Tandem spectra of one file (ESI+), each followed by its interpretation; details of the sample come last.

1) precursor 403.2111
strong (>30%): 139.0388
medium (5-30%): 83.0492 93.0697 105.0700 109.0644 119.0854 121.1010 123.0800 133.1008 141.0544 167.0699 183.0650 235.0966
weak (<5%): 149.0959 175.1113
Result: The ion is C23H31O6+. (p = 1.00). RT = 427 s.
Assigned peaks: 83.0492: C5H7O+ | 93.0697: C7H9+ | 105.0700: C8H9+ | 109.0644: C7H9O+ | 119.0854: C9H11+ | 121.1010: C9H13+ | 123.0800: C8H11O+ | 133.1008: C10H13+ | 139.0388: C7H7O3+ | 141.0544: C7H9O3+ | 149.0959: C10H13O+ | 167.0699: C9H11O3+ | 175.1113: C12H15O+ | 183.0650: C9H11O4+ | 235.0966: C13H15O4+ (C10H16O2 lost)

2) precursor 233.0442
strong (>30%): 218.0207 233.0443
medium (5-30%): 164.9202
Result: C12H9O5+; most likely C12H8O5 as [M+H]+. No structure assigned. (p = 0.92). RT = 428 s.
Possible structures for C12H8O5 [M+H]+ (probability): 8-Hydroxybergapten, COc1c2ccoc2c(O)c2oc(=O)ccc12, p=0.40 | 3-hydroxy-9-methoxyfuro[3,2-g]chromen-7-one, COc1c2oc(=O)ccc2cc2c(O)coc12, p=0.10 | 5-Hydroxyxanthotoxin, COc1c2occc2c(O)c2ccc(=O)oc12, p=0.10 | something else, p=0.40
Assigned peaks: 218.0207: C11H6O5+• | 233.0443: C12H9O5+ (precursor)

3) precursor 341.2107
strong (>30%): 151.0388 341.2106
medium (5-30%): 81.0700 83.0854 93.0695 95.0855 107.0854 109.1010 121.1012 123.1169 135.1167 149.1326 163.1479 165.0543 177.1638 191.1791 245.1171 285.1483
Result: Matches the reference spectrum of 4-hydroxy-3-[(2E,6E)-4-hydroxy-3,7,11-trimethyldodeca-2,6,10-trienyl]benzoic acid. Formula C22H30O4, ion [M+H-H2O]+, structure CC(C)=CCCC(C)=CCC(O)C(C)=CCc1cc(C(=O)O)ccc1O. RT = 431 s.
Assigned peaks: 81.0700: C6H9+ | 83.0854: C6H11+ | 93.0695: C7H9+ | 95.0855: C7H11+ | 107.0854: C8H11+ | 109.1010: C8H13+ | 121.1012: C9H13+ | 123.1169: C9H15+ | 135.1167: C10H15+ | 149.1326: C11H17+ (C11H12O3 lost) | 151.0388: C8H7O3+ (C14H22 lost) | 163.1479: C12H19+ (C10H10O3 lost) | 165.0543: C9H9O3+ (C13H20 lost) | 177.1638: C13H21+ (C9H8O3 lost) | 191.1791: C14H23+ (C8H6O3 lost) | 245.1171: C15H17O3+ (C7H12 lost) | 285.1483: C18H21O3+ (C4H8 lost) | 341.2106: C22H29O3+ (precursor)

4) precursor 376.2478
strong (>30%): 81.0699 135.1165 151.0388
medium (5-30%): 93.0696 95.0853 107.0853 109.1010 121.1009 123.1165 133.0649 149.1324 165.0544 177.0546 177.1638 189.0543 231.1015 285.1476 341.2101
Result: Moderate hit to 4-hydroxy-3-[(2E,6E)-4-hydroxy-3,7,11-trimethyldodeca-2,6,10-trienyl]benzoic acid, CC(C)=CCCC(C)=CCC(O)C(C)=CCc1cc(C(=O)O)ccc1O; C22H30O4 as [M+NH4]+. The formula is firmer than the structure. Class: Lipids and lipid-like molecules > Prenol lipids. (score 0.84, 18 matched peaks). RT = 431 s.
Assigned peaks: 81.0699: C6H9+ | 93.0696: C7H9+ | 95.0853: C7H11+ | 107.0853: C8H11+ | 109.1010: C8H13+ | 121.1009: C9H13+ | 123.1165: C9H15+ | 133.0649: C9H9O+ | 135.1165: C10H15+ | 149.1324: C11H17+ | 151.0388: C8H7O3+ | 165.0544: C9H9O3+ | 177.0546: C10H9O3+ (C12H25NO lost) | 189.0543: C11H9O3+ (C11H25NO lost)

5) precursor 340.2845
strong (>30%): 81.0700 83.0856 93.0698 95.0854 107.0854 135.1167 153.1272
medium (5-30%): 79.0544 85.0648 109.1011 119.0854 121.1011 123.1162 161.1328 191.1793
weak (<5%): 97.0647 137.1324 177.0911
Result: C20H38NO3+; most likely C20H34O3 as [M+NH4]+. No structure assigned. (p = 0.93). RT = 433 s.
Assigned peaks: 79.0544: C6H7+ | 81.0700: C6H9+ | 83.0856: C6H11+ | 85.0648: C5H9O+ | 93.0698: C7H9+ | 95.0854: C7H11+ | 97.0647: C6H9O+ | 107.0854: C8H11+ | 109.1011: C8H13+ | 119.0854: C9H11+ | 121.1011: C9H13+ | 123.1162: C9H15+ | 135.1167: C10H15+ | 137.1324: C10H17+ | 153.1272: C10H17O+ (C10H21NO2 lost) | 161.1328: C12H17+ (C8H21NO3 lost) | 177.0911: C11H13O2+ (C9H25NO lost) | 191.1793: C14H23+ (C6H15NO3 lost)

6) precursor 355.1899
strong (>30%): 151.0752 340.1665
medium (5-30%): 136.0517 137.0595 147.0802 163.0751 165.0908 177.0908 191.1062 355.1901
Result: The ion is C22H27O4+. (p = 0.99). RT = 434 s.
Assigned peaks: 137.0595: C8H9O2+ | 147.0802: C10H11O+ | 151.0752: C9H11O2+ | 163.0751: C10H11O2+ (C12H16O2 lost) | 165.0908: C10H13O2+ (C12H14O2 lost) | 177.0908: C11H13O2+ (C11H14O2 lost) | 191.1062: C12H15O2+ (C10H12O2 lost) | 340.1665: C21H24O4+• | 355.1901: C22H27O4+ (precursor)

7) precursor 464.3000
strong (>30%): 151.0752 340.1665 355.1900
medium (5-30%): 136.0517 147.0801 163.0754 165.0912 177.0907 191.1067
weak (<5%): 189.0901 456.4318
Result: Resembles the [M+NH4]+ spectrum of 4-[(2R,3R)-3-[(3,4-dimethoxyphenyl)methyl]-4-methoxy-2-(methoxymethyl)butyl]-1,2-dimethoxybenzene (COCC(Cc1ccc(OC)c(OC)c1)C(COC)Cc1ccc(OC)c(OC)c1, m/z 436.2694); the precursor differs by +C2H4. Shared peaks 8, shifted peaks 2. Likely C26H38O6, observed as [M+NH4]+. The formula is firmer than the structure. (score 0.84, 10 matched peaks). RT = 434 s.
Assigned peaks: 147.0801: C10H11O+ | 151.0752: C9H11O2+ | 163.0754: C10H11O2+ | 165.0912: C10H13O2+ | 177.0907: C11H13O2+ | 189.0901: C12H13O2+ | 191.1067: C12H15O2+

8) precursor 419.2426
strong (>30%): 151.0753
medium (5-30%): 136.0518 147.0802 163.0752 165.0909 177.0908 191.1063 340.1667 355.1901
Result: 4-[(2R,3R)-3-[(3,4-dimethoxyphenyl)methyl]-4-methoxy-2-(methoxymethyl)butyl]-1,2-dimethoxybenzene, C24H34O6, [M+H]+, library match (level 2). SMILES COCC(Cc1ccc(OC)c(OC)c1)C(COC)Cc1ccc(OC)c(OC)c1. Belongs to Lignans, neolignans and related compounds > Dibenzylbutane lignans. RT = 435 s.
Assigned peaks: 147.0802: C10H11O+ | 151.0753: C9H11O2+ | 163.0752: C10H11O2+ | 165.0909: C10H13O2+ | 177.0908: C11H13O2+ | 191.1063: C12H15O2+ | 340.1667: C21H24O4+• | 355.1901: C22H27O4+ (C2H8O2 lost)

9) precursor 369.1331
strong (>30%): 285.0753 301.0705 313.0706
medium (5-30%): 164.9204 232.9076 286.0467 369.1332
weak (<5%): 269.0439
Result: [M+H]+ of C21H20O6. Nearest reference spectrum 5,7-Dihydroxy-3-[3-hydroxy-4-methoxy-5-(3-methylbut-2-enyl)phenyl]chromen-4-one, COc1c(O)cc(-c2coc3cc(O)cc(O)c3c2=O)cc1CC=C(C)C; the fit is partial, so an isomer is as likely. The isomer COc1c(O)cc(-c2coc3cc(O)cc(O)c3c2=O)cc1C=CC(C)C fits about as well. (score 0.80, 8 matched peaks). RT = 436 s.
Assigned peaks: 269.0439: C15H9O5+ (C6H12O lost) | 285.0753: C16H13O5+ (C5H8O lost) | 301.0705: C16H13O6+ (C5H8 lost) | 313.0706: C17H13O6+ (C4H8 lost) | 369.1332: C21H21O6+ (precursor)

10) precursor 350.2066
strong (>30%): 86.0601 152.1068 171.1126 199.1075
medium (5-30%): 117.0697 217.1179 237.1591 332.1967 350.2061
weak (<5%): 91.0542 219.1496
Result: The ion is C18H28N3O4+. Likely class: Carboxylic acids and derivatives. (p = 1.00). RT = 438 s.
Assigned peaks: 86.0601: C4H8NO+ | 91.0542: C7H7+ | 117.0697: C9H9+ | 152.1068: C9H14NO+ (C9H14N2O3 lost) | 171.1126: C8H15N2O2+ (C10H13NO2 lost) | 199.1075: C9H15N2O3+ (C9H13NO lost) | 217.1179: C9H17N2O4+ (C9H11N lost) | 219.1496: C13H19N2O+ (C5H9NO3 lost) | 237.1591: C13H21N2O2+ (C5H7NO2 lost) | 332.1967: C18H26N3O3+ (H2O lost) | 350.2061: C18H28N3O4+ (precursor)

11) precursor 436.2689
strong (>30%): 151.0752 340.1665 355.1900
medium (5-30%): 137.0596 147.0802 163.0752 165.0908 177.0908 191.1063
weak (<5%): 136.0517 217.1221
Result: [M+NH4]+ of 4-[(2R,3R)-3-[(3,4-dimethoxyphenyl)methyl]-4-methoxy-2-(methoxymethyl)butyl]-1,2-dimethoxybenzene (C24H34O6); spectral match. COCC(Cc1ccc(OC)c(OC)c1)C(COC)Cc1ccc(OC)c(OC)c1. RT = 438 s.
Assigned peaks: 137.0596: C8H9O2+ | 147.0802: C10H11O+ | 151.0752: C9H11O2+ | 163.0752: C10H11O2+ | 165.0908: C10H13O2+ | 177.0908: C11H13O2+ | 191.1063: C12H15O2+ | 217.1221: C14H17O2+ | 340.1665: C21H24O4+• | 355.1900: C22H27O4+ (C2H11NO2 lost)

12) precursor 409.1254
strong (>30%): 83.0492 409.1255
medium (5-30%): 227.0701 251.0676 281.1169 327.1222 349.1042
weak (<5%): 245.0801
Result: C21H22NaO7+; most likely C21H22O7 as [M+Na]+. No structure assigned. Likely class: Coumarins and derivatives. (p = 0.99). RT = 445 s.
Possible structures for C21H22O7 [M+Na]+ (probability): CC=C(C)C(=O)OC1C(OC(C)=O)c2c(ccc3ccc(=O)oc23)OC1(C)C, p=0.27 | Samidin, CC(=O)OC1c2c(ccc3ccc(=O)oc23)OC(C)(C)C1OC(=O)C=C(C)C, p=0.22 | CC=C(C)C(=O)OC1C(=O)Oc2c(ccc3c2C=CC(C)(C)O3)C1OC(C)=O, p=0.05 | Isosamidin, CC(=O)OC1C(OC(=O)C=C(C)C)c2c(ccc3ccc(=O)oc23)OC1(C)C, p=0.04 | something else, p=0.42
Assigned peaks: 83.0492: C5H7O+ | 227.0701: C14H11O3+ (C7H11NaO4 lost) | 245.0801: C14H13O4+ (C7H9NaO3 lost) | 251.0676: C14H12NaO3+ (C7H10O4 lost) | 281.1169: C18H17O3+ (C3H5NaO4 lost) | 327.1222: C19H19O5+ (C2H3NaO2 lost) | 349.1042: C19H18NaO5+ (C2H4O2 lost) | 409.1255: C21H22NaO7+ (precursor)

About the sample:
MS platform: Q Exactive
Preparation in this study: NIH natural product mixture, reversed-phase LC-MS/MS on Q Exactive in data-dependent mode, positive mode, with post-column infusion of salt solution or water; triplicate injections.
Sample metadata: material: NIH natural product standard mixture; treatment: post-column ammonium acetate
Title: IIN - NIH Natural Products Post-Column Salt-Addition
